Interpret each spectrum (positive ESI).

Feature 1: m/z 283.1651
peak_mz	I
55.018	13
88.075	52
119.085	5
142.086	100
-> Ion formula probably C14H23N2O4+. (p = 0.74). Retention time: 715 s.
Annotated peaks: m/z 55.018 C3H3O+; m/z 88.075 C4H10NO+; m/z 119.085 C9H11+; m/z 142.086 C7H12NO2+

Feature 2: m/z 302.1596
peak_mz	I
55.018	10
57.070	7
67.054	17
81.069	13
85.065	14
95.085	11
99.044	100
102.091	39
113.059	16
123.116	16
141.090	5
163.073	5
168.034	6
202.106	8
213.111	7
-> Ion formula C14H24NO6+; adduct and structure open. (p = 0.99). Retention time: 720 s.
Annotated peaks: m/z 55.018 C3H3O+; m/z 57.070 C4H9+; m/z 67.054 C5H7+; m/z 81.069 C6H9+; m/z 85.065 C5H9O+; m/z 95.085 C7H11+; m/z 99.044 C5H7O2+; m/z 113.059 C6H9O2+; m/z 123.116 C9H15+; m/z 141.090 C8H13O2+; m/z 202.106 C9H16NO4+; m/z 213.111 C11H17O4+ loss of C3H7NO2

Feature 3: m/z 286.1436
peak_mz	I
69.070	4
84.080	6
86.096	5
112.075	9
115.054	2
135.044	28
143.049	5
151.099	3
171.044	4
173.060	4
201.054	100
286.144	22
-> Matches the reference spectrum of Piperine. Formula C17H19NO3, ion [M+H]+, structure O=C(C=CC=Cc1ccc2c(c1)OCO2)N1CCCCC1. Regioisomers cannot be ruled out by MS2. Compound class: Alkaloids and derivatives. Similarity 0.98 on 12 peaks. Retention time: 716 s.
Annotated peaks: m/z 69.070 C5H9+; m/z 84.080 C5H10N+ tetrahydropyridinium (piperidine type); m/z 86.096 C5H12N+ from *N1CCCCC1; m/z 112.075 C6H10NO+ from *C(=O)N1CCCCC1; m/z 115.054 C9H7+; m/z 135.044 C8H7O2+; m/z 143.049 C10H7O+; m/z 171.044 C11H7O2+; m/z 173.060 C11H9O2+ from *C=CC=Cc1ccc2c(c1)OCO2; m/z 201.054 C12H9O3+ from *C(=O)C=CC=Cc1ccc2c(c1)OCO2; m/z 286.144 C17H20NO3+ (precursor)

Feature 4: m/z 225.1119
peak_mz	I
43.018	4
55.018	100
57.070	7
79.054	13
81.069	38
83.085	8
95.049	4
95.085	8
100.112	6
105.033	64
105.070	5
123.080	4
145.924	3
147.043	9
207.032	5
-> Ion formula C12H17O4+; adduct and structure open. (p = 0.99). Retention time: 704 s.
Annotated peaks: m/z 55.018 C3H3O+; m/z 57.070 C4H9+; m/z 79.054 C6H7+; m/z 81.069 C6H9+; m/z 83.085 C6H11+; m/z 95.049 C6H7O+; m/z 95.085 C7H11+; m/z 105.033 C7H5O+; m/z 105.070 C8H9+; m/z 147.043 C9H7O2+ loss of C3H10O2

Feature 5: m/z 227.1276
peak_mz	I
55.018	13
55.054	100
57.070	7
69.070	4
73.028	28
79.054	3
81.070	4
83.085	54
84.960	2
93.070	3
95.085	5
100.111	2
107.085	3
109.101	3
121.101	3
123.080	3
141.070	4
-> Likely formula C12H18O4 ([M+H]+, ion C12H19O4+). (p = 0.97). Retention time: 724 s.
Chance of each structure for C12H18O4 [M+H]+: 0.48 1,6-Bis(acryloyloxy)hexane, C=CC(=O)OCCCCCCOC(=O)C=C; 0.07 (3-methyl-5-prop-2-enoyloxypentyl) prop-2-enoate, C=CC(=O)OCCC(C)CCOC(=O)C=C; 0.04 2-prop-2-enoyloxyhexyl prop-2-enoate, C=CC(=O)OCC(CCCC)OC(=O)C=C; 0.04 5-prop-2-enoyloxyhexyl prop-2-enoate, C=CC(=O)OCCCCC(C)OC(=O)C=C; 0.37 not listed
Annotated peaks: m/z 55.018 C3H3O+; m/z 55.054 C4H7+; m/z 57.070 C4H9+; m/z 69.070 C5H9+; m/z 73.028 C3H5O2+; m/z 81.070 C6H9+; m/z 83.085 C6H11+; m/z 95.085 C7H11+; m/z 141.070 C11H9+ loss of CH10O4

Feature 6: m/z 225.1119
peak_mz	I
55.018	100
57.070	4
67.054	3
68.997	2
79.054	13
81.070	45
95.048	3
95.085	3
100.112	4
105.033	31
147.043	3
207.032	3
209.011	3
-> Likely formula C12H16O4 ([M+H]+, ion C12H17O4+). (p = 0.93). Retention time: 719 s.
Chance of each structure for C12H16O4 [M+H]+: 0.08 (2-prop-2-enoyloxycyclohexyl) prop-2-enoate, C=CC(=O)OC1CCCCC1OC(=O)C=C; 0.08 (4-prop-2-enoyloxycyclohexyl) prop-2-enoate, C=CC(=O)OC1CCC(OC(=O)C=C)CC1; 0.03 (3-prop-2-enoyloxycyclohexyl) prop-2-enoate, C=CC(=O)OC1CCCC(OC(=O)C=C)C1; 0.81 not listed
Annotated peaks: m/z 55.018 C3H3O+; m/z 57.070 C4H9+; m/z 79.054 C6H7+; m/z 81.070 C6H9+; m/z 105.033 C7H5O+

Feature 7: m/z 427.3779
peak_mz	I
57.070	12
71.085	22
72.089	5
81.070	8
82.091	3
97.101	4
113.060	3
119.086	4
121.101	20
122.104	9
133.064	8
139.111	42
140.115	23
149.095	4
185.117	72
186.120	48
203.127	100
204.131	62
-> Likely formula C26H50O4 ([M+H]+, ion C26H51O4+). Class: Fatty Acyls. (p = 0.99). Retention time: 719 s.
Chance of each structure for C26H50O4 [M+H]+: 0.10 bis (2ethylhexyl) sebacate, CCCCC(CC)COC(=O)CCCCCCCCC(=O)OCC(CC)CCCC; 0.10 Dioctyl sebacate, CCCCCCCCOC(=O)CCCCCCCCC(=O)OCCCCCCCC; 0.03 bis(6-methylheptyl) decanedioate, CC(C)CCCCCOC(=O)CCCCCCCCC(=O)OCCCCCC(C)C; 0.77 not listed
Annotated peaks: m/z 57.070 C4H9+; m/z 71.085 C5H11+; m/z 81.070 C6H9+; m/z 119.086 C9H11+; m/z 121.101 C9H13+; m/z 133.064 C9H9O+; m/z 139.111 C9H15O+; m/z 149.095 C10H13O+; m/z 185.117 C10H17O3+; m/z 203.127 C10H19O4+

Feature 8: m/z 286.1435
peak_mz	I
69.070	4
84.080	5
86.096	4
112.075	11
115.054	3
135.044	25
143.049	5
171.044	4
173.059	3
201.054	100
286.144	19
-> C17H19NO3, seen as [M+H]+. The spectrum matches Piperine, C1CCN(C(=O)C=CC=Cc2ccc3c(c2)OCO3)CC1 (MSI level 2). No standard was run, so an isomer is possible. Belongs to Alkaloids and derivatives. Retention time: 703 s.
Annotated peaks: m/z 69.070 C5H9+; m/z 84.080 C5H10N+ tetrahydropyridinium (piperidine type); m/z 86.096 C5H12N+ from *N1CCCCC1; m/z 112.075 C6H10NO+ from *C(=O)N1CCCCC1; m/z 115.054 C9H7+; m/z 135.044 C8H7O2+; m/z 143.049 C10H7O+; m/z 171.044 C11H7O2+; m/z 173.059 C11H9O2+ from *C=CC=Cc1ccc2c(c1)OCO2; m/z 201.054 C12H9O3+ from *C(=O)C=CC=Cc1ccc2c(c1)OCO2; m/z 286.144 C17H20NO3+ (precursor)

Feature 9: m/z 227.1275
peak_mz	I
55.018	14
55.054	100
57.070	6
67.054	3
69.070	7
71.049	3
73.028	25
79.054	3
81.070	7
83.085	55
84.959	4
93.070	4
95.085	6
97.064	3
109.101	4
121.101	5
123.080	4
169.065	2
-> Likely formula C12H18O4 ([M+H]+, ion C12H19O4+). (p = 0.97). Retention time: 710 s.
Chance of each structure for C12H18O4 [M+H]+: 0.48 1,6-Bis(acryloyloxy)hexane, C=CC(=O)OCCCCCCOC(=O)C=C; 0.07 (3-methyl-5-prop-2-enoyloxypentyl) prop-2-enoate, C=CC(=O)OCCC(C)CCOC(=O)C=C; 0.04 2-prop-2-enoyloxyhexyl prop-2-enoate, C=CC(=O)OCC(CCCC)OC(=O)C=C; 0.04 5-prop-2-enoyloxyhexyl prop-2-enoate, C=CC(=O)OCCCCC(C)OC(=O)C=C; 0.37 not listed
Annotated peaks: m/z 55.018 C3H3O+; m/z 55.054 C4H7+; m/z 57.070 C4H9+; m/z 69.070 C5H9+; m/z 73.028 C3H5O2+; m/z 81.070 C6H9+; m/z 83.085 C6H11+; m/z 95.085 C7H11+; m/z 109.101 C8H13+; m/z 121.101 C9H13+; m/z 123.080 C8H11O+

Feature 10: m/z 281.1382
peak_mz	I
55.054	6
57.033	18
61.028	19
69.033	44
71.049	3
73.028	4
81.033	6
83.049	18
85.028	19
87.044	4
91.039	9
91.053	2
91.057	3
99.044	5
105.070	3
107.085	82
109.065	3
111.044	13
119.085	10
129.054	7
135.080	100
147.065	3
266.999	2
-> Ion formula C15H21O5+; adduct and structure open. (p = 1.00). Retention time: 712 s.
Chance of each structure for C15H22O6 [M+H-H2O]+: 0.27 Cc1ccc(C2OC(CO)C(O)C(C(O)CO)O2)cc1C; 0.09 Cc1ccc(C2OCC(O)C(C(O)C(O)CO)O2)cc1C; 0.07 Cc1ccc(C2OCC(O)C(C(O)C(O)CO)O2)c(C)c1; 0.57 not listed
Annotated peaks: m/z 55.054 C4H7+; m/z 57.033 C3H5O+; m/z 61.028 C2H5O2+; m/z 69.033 C4H5O+; m/z 81.033 C5H5O+; m/z 83.049 C5H7O+; m/z 85.028 C4H5O2+; m/z 87.044 C4H7O2+; m/z 91.039 C3H7O3+; m/z 99.044 C5H7O2+; m/z 107.085 C8H11+; m/z 111.044 C6H7O2+; m/z 119.085 C9H11+; m/z 129.054 C6H9O3+; m/z 135.080 C9H11O+

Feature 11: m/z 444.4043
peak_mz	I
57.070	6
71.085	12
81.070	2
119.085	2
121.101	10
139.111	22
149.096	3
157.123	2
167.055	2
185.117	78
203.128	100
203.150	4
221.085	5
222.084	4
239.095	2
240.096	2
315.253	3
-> Likely formula C26H50O4 ([M+NH4]+, ion C26H54NO4+). Class: Fatty Acyls. (p = 0.96). Retention time: 721 s.
Chance of each structure for C26H50O4 [M+NH4]+: 0.22 bis (2ethylhexyl) sebacate, CCCCC(CC)COC(=O)CCCCCCCCC(=O)OCC(CC)CCCC; 0.08 Dioctyl sebacate, CCCCCCCCOC(=O)CCCCCCCCC(=O)OCCCCCCCC; 0.70 not listed
Annotated peaks: m/z 57.070 C4H9+; m/z 71.085 C5H11+; m/z 121.101 C9H13+; m/z 139.111 C9H15O+; m/z 185.117 C10H17O3+; m/z 203.128 C10H19O4+

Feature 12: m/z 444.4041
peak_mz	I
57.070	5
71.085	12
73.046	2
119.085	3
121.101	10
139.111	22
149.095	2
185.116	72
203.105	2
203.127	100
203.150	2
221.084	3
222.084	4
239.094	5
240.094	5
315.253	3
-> Likely formula C26H50O4 ([M+NH4]+, ion C26H54NO4+). Class: Fatty Acyls. (p = 0.96). Retention time: 707 s.
Chance of each structure for C26H50O4 [M+NH4]+: 0.22 bis (2ethylhexyl) sebacate, CCCCC(CC)COC(=O)CCCCCCCCC(=O)OCC(CC)CCCC; 0.08 Dioctyl sebacate, CCCCCCCCOC(=O)CCCCCCCCC(=O)OCCCCCCCC; 0.70 not listed
Annotated peaks: m/z 57.070 C4H9+; m/z 71.085 C5H11+; m/z 121.101 C9H13+; m/z 139.111 C9H15O+; m/z 185.116 C10H17O3+; m/z 203.127 C10H19O4+

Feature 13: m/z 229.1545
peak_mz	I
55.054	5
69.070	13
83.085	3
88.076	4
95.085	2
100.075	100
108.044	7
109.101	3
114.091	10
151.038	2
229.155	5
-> Ion formula probably C11H21N2O3+. (p = 0.81). Retention time: 705 s.
Annotated peaks: m/z 55.054 C4H7+; m/z 69.070 C5H9+; m/z 100.075 C5H10NO+; m/z 108.044 C6H6NO+; m/z 114.091 C6H12NO+; m/z 229.155 C11H21N2O3+ (precursor)

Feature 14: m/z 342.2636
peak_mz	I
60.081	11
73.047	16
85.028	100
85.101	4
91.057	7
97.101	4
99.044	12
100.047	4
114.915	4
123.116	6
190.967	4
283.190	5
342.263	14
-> Lipid: CAR 12:1 (C19H35NO4, [M+H]+). Retention time: 716 s.
Annotated peaks: m/z 60.081 C3H10N+; m/z 85.028 C4H5O2+; m/z 85.101 C6H13+; m/z 97.101 C7H13+; m/z 99.044 C5H7O2+; m/z 123.116 C9H15+; m/z 283.190 C16H27O4+ loss of C3H9N; m/z 342.263 C19H36NO4+ (precursor)

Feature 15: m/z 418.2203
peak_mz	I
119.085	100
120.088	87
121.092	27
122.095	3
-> Not annotated. Retention time: 718 s.

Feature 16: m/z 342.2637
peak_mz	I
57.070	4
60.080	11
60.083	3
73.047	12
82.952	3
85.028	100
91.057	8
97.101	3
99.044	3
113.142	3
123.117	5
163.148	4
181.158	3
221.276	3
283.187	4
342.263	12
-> Ion formula C19H36NO4+; adduct and structure open. Class: Fatty Acyls. (p = 1.00). Retention time: 704 s.
Annotated peaks: m/z 60.080 C3H10N+; m/z 85.028 C4H5O2+; m/z 123.117 C9H15+; m/z 163.148 C12H19+; m/z 342.263 C19H36NO4+ (precursor)

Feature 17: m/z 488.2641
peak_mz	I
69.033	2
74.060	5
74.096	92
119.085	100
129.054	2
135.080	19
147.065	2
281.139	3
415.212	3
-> Precursor ion composition C27H38NO7+; no structure assigned. Retention time: 701 s.
Annotated peaks: m/z 119.085 C9H11+; m/z 135.080 C9H11O+

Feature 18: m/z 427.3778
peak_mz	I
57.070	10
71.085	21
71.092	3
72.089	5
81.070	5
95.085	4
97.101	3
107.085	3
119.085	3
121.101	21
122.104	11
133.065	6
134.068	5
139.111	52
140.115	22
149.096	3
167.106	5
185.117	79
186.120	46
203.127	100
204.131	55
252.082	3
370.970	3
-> Likely formula C26H50O4 ([M+H]+, ion C26H51O4+). Class: Fatty Acyls. (p = 0.99). Retention time: 704 s.
Chance of each structure for C26H50O4 [M+H]+: 0.10 bis (2ethylhexyl) sebacate, CCCCC(CC)COC(=O)CCCCCCCCC(=O)OCC(CC)CCCC; 0.10 Dioctyl sebacate, CCCCCCCCOC(=O)CCCCCCCCC(=O)OCCCCCCCC; 0.03 bis(6-methylheptyl) decanedioate, CC(C)CCCCCOC(=O)CCCCCCCCC(=O)OCCCCCC(C)C; 0.77 not listed
Annotated peaks: m/z 57.070 C4H9+; m/z 71.085 C5H11+; m/z 81.070 C6H9+; m/z 121.101 C9H13+; m/z 133.065 C9H9O+; m/z 139.111 C9H15O+; m/z 167.106 C10H15O2+; m/z 185.117 C10H17O3+; m/z 203.127 C10H19O4+

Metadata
Sample origin: Homo sapiens
Instrument: Orbitrap Eclipse
Preparation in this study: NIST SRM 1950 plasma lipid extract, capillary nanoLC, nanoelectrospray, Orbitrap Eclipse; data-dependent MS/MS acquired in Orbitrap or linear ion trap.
Sample metadata: material: plasma (NIST SRM 1950 reference material)
Dataset: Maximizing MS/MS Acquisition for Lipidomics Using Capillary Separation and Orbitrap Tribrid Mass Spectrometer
Keywords: lipidomics, nanoLC, tribrid instrument
Repository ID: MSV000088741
